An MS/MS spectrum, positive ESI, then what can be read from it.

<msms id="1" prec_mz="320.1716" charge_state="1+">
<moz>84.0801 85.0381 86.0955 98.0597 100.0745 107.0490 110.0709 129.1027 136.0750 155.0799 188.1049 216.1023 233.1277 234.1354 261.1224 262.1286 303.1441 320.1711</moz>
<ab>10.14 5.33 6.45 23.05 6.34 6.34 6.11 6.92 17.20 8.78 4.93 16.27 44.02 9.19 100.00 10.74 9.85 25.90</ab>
<ann>"C5H10N+" "" "C5H12N+" "C5H8NO+" "C5H10NO+" "C7H7O+" "C5H8N3+" "C6H13N2O+ (loss of C9H9N3O2)" "C8H10NO+ (loss of C7H12N4O2)" "" "" "C13H14NO2+ (loss of C2H8N4O)" "C13H17N2O2+ (loss of C2H5N3O)" "" "C14H17N2O3+ (loss of CH5N3)" "" "C15H19N4O3+ (loss of NH3)" "precursor"</ann>
</msms>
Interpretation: The ion is C15H22N5O3+. Estimated probability 1.00. It comes off at 60 s.

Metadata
Species: Cutibacterium acnes
Acquired on: maXis
Method: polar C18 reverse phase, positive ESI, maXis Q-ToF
Strain: Propionibacterium acnes HL020PA1
Material: bacterial culture
Extract: methanol
Time: 72 h anaerobic incubation
Medium: fecal culture medium with bile salts
Project: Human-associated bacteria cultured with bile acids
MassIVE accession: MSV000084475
